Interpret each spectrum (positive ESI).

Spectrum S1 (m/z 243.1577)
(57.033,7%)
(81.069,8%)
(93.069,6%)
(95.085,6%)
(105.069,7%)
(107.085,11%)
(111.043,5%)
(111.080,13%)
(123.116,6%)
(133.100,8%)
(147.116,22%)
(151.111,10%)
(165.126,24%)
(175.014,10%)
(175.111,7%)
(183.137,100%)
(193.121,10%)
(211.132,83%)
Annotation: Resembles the [M+H]+ spectrum of Methyl jasmonate (CCC=CCC1C(=O)CCC1CC(=O)OC, m/z 225.1485); the precursor differs by +H2O. That gives C13H23O4+. Treat the relationship as a lead only. Eluted at 6.8 min.
Annotated peaks: 57.033 = C3H5O+; 81.069 = C6H9+; 93.069 = C7H9+; 95.085 = C7H11+; 105.069 = C8H9+; 107.085 = C8H11+; 111.080 = C7H11O+; 123.116 = C9H15+; 133.100 = C10H13+; 147.116 = C11H15+ (C2H8O4 lost); 151.111 = C10H15O+ (C3H8O3 lost); 165.126 = C11H17O+ (C2H6O3 lost); 175.111 = C12H15O+ (CH8O3 lost); 183.137 = C11H19O2+ (C2H4O2 lost); 193.121 = C12H17O2+ (CH6O2 lost); 211.132 = C12H19O3+ (CH4O lost)

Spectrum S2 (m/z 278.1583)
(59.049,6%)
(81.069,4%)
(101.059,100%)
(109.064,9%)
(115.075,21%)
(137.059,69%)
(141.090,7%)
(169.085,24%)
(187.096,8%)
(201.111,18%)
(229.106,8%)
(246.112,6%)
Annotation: C12H24NO6+; most likely C12H20O6 as [M+NH4]+. No structure assigned. Eluted at 6.8 min.
Annotated peaks: 59.049 = C3H7O+; 81.069 = C6H9+; 101.059 = C5H9O2+; 109.064 = C7H9O+; 115.075 = C6H11O2+; 137.059 = C8H9O2+; 141.090 = C8H13O2+; 169.085 = C9H13O3+; 187.096 = C9H15O4+ (C3H9NO2 lost); 201.111 = C10H17O4+ (C2H7NO2 lost); 229.106 = C11H17O5+ (CH7NO lost)

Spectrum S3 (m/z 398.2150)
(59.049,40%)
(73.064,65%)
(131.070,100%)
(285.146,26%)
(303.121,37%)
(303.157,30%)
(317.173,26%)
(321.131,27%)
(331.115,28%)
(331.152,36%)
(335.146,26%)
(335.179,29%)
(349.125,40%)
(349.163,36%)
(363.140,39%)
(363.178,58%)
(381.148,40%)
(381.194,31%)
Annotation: C20H32NO7+; most likely C20H28O7 as [M+NH4]+. No structure assigned. Eluted at 6.7 min.
Annotated peaks: 59.049 = C3H7O+; 73.064 = C4H9O+; 131.070 = C6H11O3+; 285.146 = C18H21O3+; 303.121 = C17H19O5+ (C3H13NO2 lost); 303.157 = C18H23O4+ (C2H9NO3 lost); 317.173 = C19H25O4+ (CH7NO3 lost); 321.131 = C17H21O6+ (C3H11NO lost); 331.152 = C19H23O5+ (CH9NO2 lost); 335.146 = C18H23O6+ (C2H9NO lost); 349.163 = C19H25O6+ (CH7NO lost); 363.178 = C20H27O6+ (H2O + NH3 lost)

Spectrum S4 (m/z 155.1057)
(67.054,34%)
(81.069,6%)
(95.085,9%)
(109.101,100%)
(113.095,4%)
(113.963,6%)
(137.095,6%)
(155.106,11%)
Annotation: Ion formula C9H15O2+; adduct and structure open. Eluted at 6.7 min.
Annotated peaks: 67.054 = C5H7+ (C4H8O2 lost); 81.069 = C6H9+ (C3H6O2 lost); 95.085 = C7H11+ (C2H4O2 lost); 109.101 = C8H13+ (CH2O2 lost); 113.095 = C7H13O+ (C2H2O lost); 137.095 = C9H13O+ (H2O lost); 155.106 = C9H15O2+ precursor

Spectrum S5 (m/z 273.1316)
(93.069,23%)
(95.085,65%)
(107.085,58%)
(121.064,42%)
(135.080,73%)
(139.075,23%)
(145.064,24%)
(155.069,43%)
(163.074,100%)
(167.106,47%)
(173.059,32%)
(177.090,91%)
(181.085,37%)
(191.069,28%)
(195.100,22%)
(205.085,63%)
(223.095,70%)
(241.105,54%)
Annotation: Ion formula C13H21O6+; adduct and structure open. Eluted at 6.6 min.
Annotated peaks: 93.069 = C7H9+; 95.085 = C7H11+; 107.085 = C8H11+; 121.064 = C8H9O+; 135.080 = C9H11O+; 139.075 = C8H11O2+; 145.064 = C10H9O+; 155.069 = C8H11O3+; 163.074 = C10H11O2+; 167.106 = C10H15O2+; 173.059 = C11H9O2+; 177.090 = C11H13O2+ (C2H8O4 lost); 181.085 = C10H13O3+ (C3H8O3 lost); 191.069 = C11H11O3+ (C2H10O3 lost); 195.100 = C11H15O3+ (C2H6O3 lost); 205.085 = C12H13O3+ (CH8O3 lost); 223.095 = C12H15O4+ (CH6O2 lost); 241.105 = C12H17O5+ (CH4O lost)

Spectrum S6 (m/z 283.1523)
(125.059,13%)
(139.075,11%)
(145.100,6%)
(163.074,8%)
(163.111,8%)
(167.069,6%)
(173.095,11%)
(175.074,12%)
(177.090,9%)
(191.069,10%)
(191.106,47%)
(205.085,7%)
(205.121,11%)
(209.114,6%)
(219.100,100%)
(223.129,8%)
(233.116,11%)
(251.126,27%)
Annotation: C15H23O5+; most likely C15H22O5 as [M+H]+. No structure assigned. Eluted at 6.6 min.
Annotated peaks: 125.059 = C7H9O2+; 139.075 = C8H11O2+; 145.100 = C11H13+; 163.074 = C10H11O2+; 163.111 = C11H15O+; 167.069 = C9H11O3+; 173.095 = C12H13O+; 177.090 = C11H13O2+; 191.106 = C12H15O2+ (C3H8O3 lost); 205.085 = C12H13O3+ (C3H10O2 lost); 205.121 = C13H17O2+ (C2H6O3 lost); 219.100 = C13H15O3+ (C2H8O2 lost); 233.116 = C14H17O3+ (CH6O2 lost); 251.126 = C14H19O4+ (CH4O lost)

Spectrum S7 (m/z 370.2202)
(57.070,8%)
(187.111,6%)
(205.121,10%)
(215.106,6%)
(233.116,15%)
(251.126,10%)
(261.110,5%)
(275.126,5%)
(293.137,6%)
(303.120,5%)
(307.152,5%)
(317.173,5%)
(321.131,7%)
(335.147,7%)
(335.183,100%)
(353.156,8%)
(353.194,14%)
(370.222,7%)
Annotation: C19H32NO6+; most likely C19H28O6 as [M+NH4]+. No structure assigned. Eluted at 6.7 min.
Annotated peaks: 57.070 = C4H9+; 187.111 = C13H15O+; 205.121 = C13H17O2+; 251.126 = C14H19O4+; 275.126 = C16H19O4+ (C3H13NO2 lost); 293.137 = C16H21O5+ (C3H11NO lost); 307.152 = C17H23O5+ (C2H9NO lost); 317.173 = C19H25O4+ (2 H2O + NH3 lost); 335.183 = C19H27O5+ (H2O + NH3 lost); 353.194 = C19H29O6+ (NH3 lost); 370.222 = C19H32NO6+ precursor

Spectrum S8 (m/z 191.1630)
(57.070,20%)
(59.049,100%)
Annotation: C10H23O3+; most likely C10H22O3 as [M+H]+. No structure assigned. Likely class: Organooxygen compounds. Eluted at 6.6 min.
Candidates for C10H22O3 [M+H]+, with the chance of each: 1-(1-butoxypropan-2-yloxy)propan-2-ol, CCCCOCC(C)OCC(C)O 0.24; 2-(2-butoxypropoxy)propan-1-ol, CCCCOC(C)COC(C)CO 0.05; 3-(3-butoxypropoxy)propan-1-ol, CCCCOCCCOCCCO (in silico) 0.03; not listed 0.68
Annotated peaks: 57.070 = C4H9+; 59.049 = C3H7O+

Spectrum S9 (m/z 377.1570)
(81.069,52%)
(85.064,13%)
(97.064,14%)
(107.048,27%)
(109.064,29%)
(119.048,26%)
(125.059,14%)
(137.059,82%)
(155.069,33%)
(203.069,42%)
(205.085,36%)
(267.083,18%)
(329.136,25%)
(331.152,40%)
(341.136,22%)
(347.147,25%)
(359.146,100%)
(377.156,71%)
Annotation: Ion formula C20H25O7+; adduct and structure open. Eluted at 6.6 min.
Annotated peaks: 81.069 = C6H9+; 85.064 = C5H9O+; 97.064 = C6H9O+; 107.048 = C7H7O+; 109.064 = C7H9O+; 119.048 = C8H7O+; 125.059 = C7H9O2+; 137.059 = C8H9O2+; 155.069 = C8H11O3+; 203.069 = C12H11O3+; 205.085 = C12H13O3+; 329.136 = C19H21O5+ (CH4O2 lost); 331.152 = C19H23O5+ (CH2O2 lost); 341.136 = C20H21O5+ (2 H2O lost); 347.147 = C19H23O6+ (CH2O lost); 359.146 = C20H23O6+ (H2O lost); 377.156 = C20H25O7+ precursor

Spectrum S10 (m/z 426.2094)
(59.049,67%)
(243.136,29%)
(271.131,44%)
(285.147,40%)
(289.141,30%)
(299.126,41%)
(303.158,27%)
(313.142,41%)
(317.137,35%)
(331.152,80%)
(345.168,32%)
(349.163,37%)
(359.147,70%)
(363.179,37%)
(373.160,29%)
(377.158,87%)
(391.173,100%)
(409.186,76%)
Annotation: C21H32NO8+; most likely C21H28O8 as [M+NH4]+. No structure assigned. Eluted at 6.8 min.
Annotated peaks: 59.049 = C3H7O+; 243.136 = C16H19O2+; 285.147 = C18H21O3+; 289.141 = C17H21O4+; 299.126 = C18H19O4+; 303.158 = C18H23O4+; 313.142 = C19H21O4+; 317.137 = C18H21O5+; 331.152 = C19H23O5+ (C2H9NO3 lost); 345.168 = C20H25O5+ (CH7NO3 lost); 349.163 = C19H25O6+ (C2H7NO2 lost); 359.147 = C20H23O6+ (CH9NO2 lost); 363.179 = C20H27O6+ (CH5NO2 lost); 377.158 = C20H25O7+ (CH7NO lost); 391.173 = C21H27O7+ (H2O + NH3 lost)

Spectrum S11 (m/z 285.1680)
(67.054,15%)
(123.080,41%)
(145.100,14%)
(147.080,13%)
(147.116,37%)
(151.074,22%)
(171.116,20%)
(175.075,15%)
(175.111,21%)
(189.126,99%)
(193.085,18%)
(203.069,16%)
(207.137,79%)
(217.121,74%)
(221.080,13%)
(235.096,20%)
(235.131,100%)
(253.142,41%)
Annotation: C15H25O5+; most likely C15H24O5 as [M+H]+. No structure assigned. Eluted at 6.7 min.
Annotated peaks: 67.054 = C5H7+; 123.080 = C8H11O+; 145.100 = C11H13+; 147.080 = C10H11O+; 147.116 = C11H15+; 151.074 = C9H11O2+; 171.116 = C13H15+; 175.111 = C12H15O+; 189.126 = C13H17O+ (C2H8O4 lost); 207.137 = C13H19O2+ (C2H6O3 lost); 217.121 = C14H17O2+ (CH8O3 lost); 235.131 = C14H19O3+ (CH6O2 lost); 253.142 = C14H21O4+ (CH4O lost)

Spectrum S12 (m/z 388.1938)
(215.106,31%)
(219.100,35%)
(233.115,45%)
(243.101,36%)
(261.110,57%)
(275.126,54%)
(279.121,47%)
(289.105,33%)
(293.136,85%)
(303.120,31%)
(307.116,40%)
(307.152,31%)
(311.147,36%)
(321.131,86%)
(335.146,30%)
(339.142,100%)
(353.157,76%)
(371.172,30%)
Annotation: C18H30NO8+; most likely C18H26O8 as [M+NH4]+. No structure assigned. Eluted at 6.6 min.
Annotated peaks: 243.101 = C15H15O3+; 261.110 = C15H17O4+; 275.126 = C16H19O4+; 279.121 = C15H19O5+; 289.105 = C16H17O5+ (C2H13NO3 lost); 293.136 = C16H21O5+ (C2H9NO3 lost); 303.120 = C17H19O5+ (CH11NO3 lost); 307.116 = C16H19O6+ (C2H11NO2 lost); 307.152 = C17H23O5+ (CH7NO3 lost); 311.147 = C16H23O6+ (C2H7NO2 lost); 321.131 = C17H21O6+ (CH9NO2 lost); 335.146 = C18H23O6+ (2 H2O + NH3 lost); 339.142 = C17H23O7+ (CH7NO lost); 353.157 = C18H25O7+ (H2O + NH3 lost)

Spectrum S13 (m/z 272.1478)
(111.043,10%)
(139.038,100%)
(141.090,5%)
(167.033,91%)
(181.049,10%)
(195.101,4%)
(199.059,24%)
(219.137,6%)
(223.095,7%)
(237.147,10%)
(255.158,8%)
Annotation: C13H22NO5+; most likely C13H18O5 as [M+NH4]+. No structure assigned. Eluted at 6.9 min.
Annotated peaks: 111.043 = C6H7O2+; 139.038 = C7H7O3+; 141.090 = C8H13O2+; 195.101 = C11H15O3+ (C2H7NO2 lost); 199.059 = C9H11O5+ (C4H11N lost); 223.095 = C12H15O4+ (CH7NO lost)

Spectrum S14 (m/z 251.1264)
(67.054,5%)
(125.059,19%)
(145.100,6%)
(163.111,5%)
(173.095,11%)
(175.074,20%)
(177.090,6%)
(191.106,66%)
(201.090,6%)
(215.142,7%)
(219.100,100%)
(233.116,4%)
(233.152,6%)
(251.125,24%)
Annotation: Ion formula C14H19O4+; adduct and structure open. Eluted at 6.6 min.
Annotated peaks: 67.054 = C5H7+; 125.059 = C7H9O2+; 145.100 = C11H13+; 163.111 = C11H15O+ (C3H4O3 lost); 173.095 = C12H13O+ (C2H6O3 lost); 175.074 = C11H11O2+ (C3H8O2 lost); 177.090 = C11H13O2+ (C3H6O2 lost); 191.106 = C12H15O2+ (C2H4O2 lost); 201.090 = C13H13O2+ (CH6O2 lost); 219.100 = C13H15O3+ (CH4O lost); 233.116 = C14H17O3+ (H2O lost); 251.125 = C14H19O4+ precursor

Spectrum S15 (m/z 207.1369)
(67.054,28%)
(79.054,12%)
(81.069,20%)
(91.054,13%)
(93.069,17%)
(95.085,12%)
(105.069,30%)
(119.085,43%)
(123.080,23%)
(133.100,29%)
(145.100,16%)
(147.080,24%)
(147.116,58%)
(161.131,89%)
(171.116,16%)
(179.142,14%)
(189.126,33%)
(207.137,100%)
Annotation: Ion formula C13H19O2+; adduct and structure open. Eluted at 6.7 min.
Annotated peaks: 67.054 = C5H7+; 79.054 = C6H7+; 81.069 = C6H9+; 91.054 = C7H7+; 93.069 = C7H9+; 95.085 = C7H11+; 105.069 = C8H9+; 119.085 = C9H11+ (C4H8O2 lost); 123.080 = C8H11O+ (C5H8O lost); 133.100 = C10H13+ (C3H6O2 lost); 145.100 = C11H13+ (C2H6O2 lost); 147.080 = C10H11O+ (C3H8O lost); 147.116 = C11H15+ (C2H4O2 lost); 161.131 = C12H17+ (CH2O2 lost); 171.116 = C13H15+ (2 H2O lost); 179.142 = C12H19O+ (CO lost); 189.126 = C13H17O+ (H2O lost); 207.137 = C13H19O2+ precursor

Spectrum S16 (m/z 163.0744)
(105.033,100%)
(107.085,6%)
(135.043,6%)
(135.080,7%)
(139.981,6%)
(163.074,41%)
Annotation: Ion formula C10H11O2+; adduct and structure open. Eluted at 6.7 min.
Annotated peaks: 105.033 = C7H5O+ (C3H6O lost); 107.085 = C8H11+ (C2O2 lost); 135.043 = C8H7O2+ (C2H4 lost); 135.080 = C9H11O+ (CO lost); 163.074 = C10H11O2+ precursor

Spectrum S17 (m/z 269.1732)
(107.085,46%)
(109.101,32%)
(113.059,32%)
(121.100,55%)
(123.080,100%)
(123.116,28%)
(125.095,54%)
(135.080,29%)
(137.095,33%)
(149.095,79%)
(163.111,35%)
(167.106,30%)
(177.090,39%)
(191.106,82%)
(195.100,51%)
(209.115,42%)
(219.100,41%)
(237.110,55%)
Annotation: Ion formula C15H25O4+; adduct and structure open. Eluted at 6.7 min.
Annotated peaks: 107.085 = C8H11+; 109.101 = C8H13+; 113.059 = C6H9O2+; 121.100 = C9H13+; 123.080 = C8H11O+; 123.116 = C9H15+; 125.095 = C8H13O+; 135.080 = C9H11O+; 137.095 = C9H13O+; 149.095 = C10H13O+; 163.111 = C11H15O+; 167.106 = C10H15O2+; 191.106 = C12H15O2+ (C3H10O2 lost); 195.100 = C11H15O3+ (C4H10O lost); 209.115 = C12H17O3+ (C3H8O lost)

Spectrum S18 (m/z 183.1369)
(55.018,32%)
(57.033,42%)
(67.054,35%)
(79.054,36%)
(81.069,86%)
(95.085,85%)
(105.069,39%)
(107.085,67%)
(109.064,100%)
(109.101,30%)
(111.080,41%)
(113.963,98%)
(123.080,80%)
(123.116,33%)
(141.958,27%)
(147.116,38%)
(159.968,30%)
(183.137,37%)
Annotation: Ion formula C11H19O2+; adduct and structure open. Eluted at 6.8 min.
Annotated peaks: 55.018 = C3H3O+; 57.033 = C3H5O+; 67.054 = C5H7+; 79.054 = C6H7+; 81.069 = C6H9+; 95.085 = C7H11+ (C4H8O2 lost); 105.069 = C8H9+ (C3H10O2 lost); 107.085 = C8H11+ (C3H8O2 lost); 109.064 = C7H9O+ (C4H10O lost); 109.101 = C8H13+ (C3H6O2 lost); 111.080 = C7H11O+ (C4H8O lost); 123.080 = C8H11O+ (C3H8O lost); 123.116 = C9H15+ (C2H4O2 lost); 147.116 = C11H15+ (2 H2O lost); 183.137 = C11H19O2+ precursor

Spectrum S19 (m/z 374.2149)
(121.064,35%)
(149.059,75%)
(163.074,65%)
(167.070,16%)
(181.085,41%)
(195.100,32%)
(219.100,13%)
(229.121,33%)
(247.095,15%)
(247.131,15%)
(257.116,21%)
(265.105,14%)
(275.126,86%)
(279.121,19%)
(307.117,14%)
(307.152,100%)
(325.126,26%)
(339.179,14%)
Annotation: C18H32NO7+; most likely C18H28O7 as [M+NH4]+. No structure assigned. Eluted at 6.9 min.
Annotated peaks: 121.064 = C8H9O+; 149.059 = C9H9O2+; 163.074 = C10H11O2+; 167.070 = C9H11O3+; 181.085 = C10H13O3+; 195.100 = C11H15O3+; 229.121 = C15H17O2+; 247.131 = C15H19O3+; 257.116 = C16H17O3+; 275.126 = C16H19O4+ (C2H13NO3 lost); 279.121 = C15H19O5+ (C3H13NO2 lost); 307.152 = C17H23O5+ (CH9NO2 lost); 339.179 = C18H27O6+ (H2O + NH3 lost)

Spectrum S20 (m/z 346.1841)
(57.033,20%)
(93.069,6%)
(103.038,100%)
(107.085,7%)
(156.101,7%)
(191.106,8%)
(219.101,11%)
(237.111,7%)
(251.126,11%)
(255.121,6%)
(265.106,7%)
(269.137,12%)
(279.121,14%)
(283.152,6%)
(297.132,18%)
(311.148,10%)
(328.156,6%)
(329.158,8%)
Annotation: Tentative composition C16H28NO7+. Eluted at 6.8 min.
Annotated peaks: 57.033 = C3H5O+; 93.069 = C7H9+; 103.038 = C4H7O3+; 107.085 = C8H11+; 156.101 = C8H14NO2+; 219.101 = C13H15O3+; 237.111 = C13H17O4+; 251.126 = C14H19O4+ (C2H9NO3 lost); 255.121 = C13H19O5+ (C3H9NO2 lost); 265.106 = C14H17O5+ (C2H11NO2 lost); 269.137 = C14H21O5+ (C2H7NO2 lost); 279.121 = C15H19O5+ (CH9NO2 lost); 283.152 = C15H23O5+ (CH5NO2 lost); 297.132 = C15H21O6+ (CH7NO lost); 311.148 = C16H23O6+ (H2O + NH3 lost); 329.158 = C16H25O7+ (NH3 lost)

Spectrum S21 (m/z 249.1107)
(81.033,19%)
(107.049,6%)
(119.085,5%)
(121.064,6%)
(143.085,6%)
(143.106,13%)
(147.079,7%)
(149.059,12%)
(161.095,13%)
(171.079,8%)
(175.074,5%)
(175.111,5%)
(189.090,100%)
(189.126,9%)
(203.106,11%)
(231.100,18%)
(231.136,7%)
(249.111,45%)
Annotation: Ion formula C14H17O4+; adduct and structure open. Eluted at 6.6 min.
Annotated peaks: 81.033 = C5H5O+; 107.049 = C7H7O+; 119.085 = C9H11+; 121.064 = C8H9O+; 143.085 = C11H11+; 147.079 = C10H11O+; 149.059 = C9H9O2+; 161.095 = C11H13O+ (C3H4O3 lost); 171.079 = C12H11O+ (C2H6O3 lost); 175.074 = C11H11O2+ (C3H6O2 lost); 175.111 = C12H15O+ (C2H2O3 lost); 189.090 = C12H13O2+ (C2H4O2 lost); 203.106 = C13H15O2+ (CH2O2 lost); 231.100 = C14H15O3+ (H2O lost); 249.111 = C14H17O4+ precursor

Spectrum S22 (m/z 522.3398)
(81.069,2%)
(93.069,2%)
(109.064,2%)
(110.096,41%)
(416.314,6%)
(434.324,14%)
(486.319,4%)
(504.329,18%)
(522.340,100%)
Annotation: Ion formula C29H48NO7+; adduct and structure open. Eluted at 6.7 min.
Annotated peaks: 81.069 = C6H9+; 93.069 = C7H9+; 109.064 = C7H9O+; 110.096 = C7H12N+; 416.314 = C26H42NO3+; 434.324 = C26H44NO4+ (C3H4O3 lost); 486.319 = C29H44NO5+ (2 H2O lost); 504.329 = C29H46NO6+ (H2O lost); 522.340 = C29H48NO7+ precursor

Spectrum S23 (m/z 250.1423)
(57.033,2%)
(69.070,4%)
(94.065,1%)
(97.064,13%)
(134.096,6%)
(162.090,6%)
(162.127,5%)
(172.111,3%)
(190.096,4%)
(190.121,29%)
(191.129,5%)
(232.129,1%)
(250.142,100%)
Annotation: Ion formula C14H20NO3+; adduct and structure open. Eluted at 6.6 min.
Annotated peaks: 57.033 = C3H5O+; 69.070 = C5H9+; 94.065 = C6H8N+; 97.064 = C6H9O+; 134.096 = C9H12N+; 162.090 = C10H12NO+ (C4H8O2 lost); 162.127 = C11H16N+ (C3H4O3 lost); 172.111 = C12H14N+ (C2H6O3 lost); 190.121 = C12H16NO+ (C2H4O2 lost); 191.129 = C12H17NO+•; 250.142 = C14H20NO3+ precursor

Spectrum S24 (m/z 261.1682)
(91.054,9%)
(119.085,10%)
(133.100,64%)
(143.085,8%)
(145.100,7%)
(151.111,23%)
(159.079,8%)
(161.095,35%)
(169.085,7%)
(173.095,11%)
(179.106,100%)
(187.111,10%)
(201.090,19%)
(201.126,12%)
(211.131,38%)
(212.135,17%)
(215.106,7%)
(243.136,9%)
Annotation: C13H25O5+; most likely C13H24O5 as [M+H]+. No structure assigned. Eluted at 6.7 min.
Annotated peaks: 91.054 = C7H7+; 119.085 = C9H11+; 133.100 = C10H13+; 143.085 = C11H11+; 145.100 = C11H13+; 151.111 = C10H15O+; 159.079 = C11H11O+; 161.095 = C11H13O+; 173.095 = C12H13O+ (CH12O4 lost); 179.106 = C11H15O2+ (C2H10O3 lost); 211.131 = C12H19O3+ (CH6O2 lost)

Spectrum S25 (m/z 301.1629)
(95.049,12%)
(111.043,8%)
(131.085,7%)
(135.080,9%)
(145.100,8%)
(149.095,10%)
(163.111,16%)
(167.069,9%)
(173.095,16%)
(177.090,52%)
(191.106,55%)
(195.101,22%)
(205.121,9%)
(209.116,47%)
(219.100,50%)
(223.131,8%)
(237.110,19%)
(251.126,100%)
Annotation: C15H25O6+; most likely C15H24O6 as [M+H]+. No structure assigned. Eluted at 6.9 min.
Annotated peaks: 95.049 = C6H7O+; 111.043 = C6H7O2+; 131.085 = C10H11+; 135.080 = C9H11O+; 145.100 = C11H13+; 149.095 = C10H13O+; 163.111 = C11H15O+; 167.069 = C9H11O3+; 173.095 = C12H13O+; 191.106 = C12H15O2+; 195.101 = C11H15O3+; 205.121 = C13H17O2+ (C2H8O4 lost); 209.116 = C12H17O3+ (C3H8O3 lost); 219.100 = C13H15O3+ (C2H10O3 lost); 223.131 = C13H19O3+ (C2H6O3 lost); 237.110 = C13H17O4+ (C2H8O2 lost); 251.126 = C14H19O4+ (CH6O2 lost)

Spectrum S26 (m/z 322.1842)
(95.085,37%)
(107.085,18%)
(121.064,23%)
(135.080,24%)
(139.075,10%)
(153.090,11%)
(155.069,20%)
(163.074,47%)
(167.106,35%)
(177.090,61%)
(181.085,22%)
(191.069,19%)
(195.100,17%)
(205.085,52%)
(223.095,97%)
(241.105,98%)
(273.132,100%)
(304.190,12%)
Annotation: C14H28NO7+; most likely C14H24O7 as [M+NH4]+. No structure assigned. Eluted at 6.6 min.
Annotated peaks: 95.085 = C7H11+; 107.085 = C8H11+; 121.064 = C8H9O+; 135.080 = C9H11O+; 139.075 = C8H11O2+; 153.090 = C9H13O2+; 155.069 = C8H11O3+; 163.074 = C10H11O2+; 167.106 = C10H15O2+; 177.090 = C11H13O2+; 191.069 = C11H11O3+; 195.100 = C11H15O3+; 205.085 = C12H13O3+; 223.095 = C12H15O4+ (C2H13NO3 lost); 241.105 = C12H17O5+ (C2H11NO2 lost); 273.132 = C13H21O6+ (CH7NO lost)

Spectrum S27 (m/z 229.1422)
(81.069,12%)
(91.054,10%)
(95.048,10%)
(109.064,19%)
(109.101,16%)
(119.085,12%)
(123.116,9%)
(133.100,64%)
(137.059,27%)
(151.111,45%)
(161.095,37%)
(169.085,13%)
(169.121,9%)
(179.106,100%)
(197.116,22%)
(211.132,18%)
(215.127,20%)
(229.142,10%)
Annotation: C12H21O4+; most likely C12H20O4 as [M+H]+. No structure assigned. Eluted at 6.7 min.
Annotated peaks: 81.069 = C6H9+; 91.054 = C7H7+; 95.048 = C6H7O+; 109.064 = C7H9O+; 109.101 = C8H13+; 119.085 = C9H11+; 123.116 = C9H15+; 133.100 = C10H13+ (C2H8O4 lost); 151.111 = C10H15O+ (C2H6O3 lost); 161.095 = C11H13O+ (CH8O3 lost); 169.085 = C9H13O3+ (C3H8O lost); 169.121 = C10H17O2+ (C2H4O2 lost); 179.106 = C11H15O2+ (CH6O2 lost); 197.116 = C11H17O3+ (CH4O lost); 211.132 = C12H19O3+ (H2O lost); 215.127 = C11H19O4+ (CH2 lost); 229.142 = C12H21O4+ precursor

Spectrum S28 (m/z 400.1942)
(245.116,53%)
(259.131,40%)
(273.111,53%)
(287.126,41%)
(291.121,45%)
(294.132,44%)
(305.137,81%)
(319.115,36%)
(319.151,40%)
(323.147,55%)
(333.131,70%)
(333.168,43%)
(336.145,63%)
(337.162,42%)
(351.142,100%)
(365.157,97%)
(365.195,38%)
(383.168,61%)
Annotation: Ion formula C19H30NO8+; adduct and structure open. Eluted at 6.9 min.
Annotated peaks: 259.131 = C16H19O3+; 273.111 = C16H17O4+; 287.126 = C17H19O4+; 291.121 = C16H19O5+; 294.132 = C15H20NO5+; 305.137 = C17H21O5+ (C2H9NO3 lost); 319.115 = C17H19O6+ (C2H11NO2 lost); 319.151 = C18H23O5+ (CH7NO3 lost); 323.147 = C17H23O6+ (C2H7NO2 lost); 333.131 = C18H21O6+ (CH9NO2 lost); 337.162 = C18H25O6+ (CH5NO2 lost); 351.142 = C18H23O7+ (CH7NO lost); 365.157 = C19H25O7+ (H2O + NH3 lost); 383.168 = C19H27O8+ (NH3 lost)

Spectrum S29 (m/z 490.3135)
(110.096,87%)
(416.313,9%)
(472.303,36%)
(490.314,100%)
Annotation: Ion formula C28H44NO6+; adduct and structure open. Eluted at 6.7 min.
Annotated peaks: 110.096 = C7H12N+; 416.313 = C26H42NO3+ (C2H2O3 lost); 472.303 = C28H42NO5+ (H2O lost); 490.314 = C28H44NO6+ precursor

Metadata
Source given for the study: environmental samples
Sample metadata: material: marine dissolved organic matter, PPL extract; extract: PPL solid-phase extraction; method: laboratory 30
Title: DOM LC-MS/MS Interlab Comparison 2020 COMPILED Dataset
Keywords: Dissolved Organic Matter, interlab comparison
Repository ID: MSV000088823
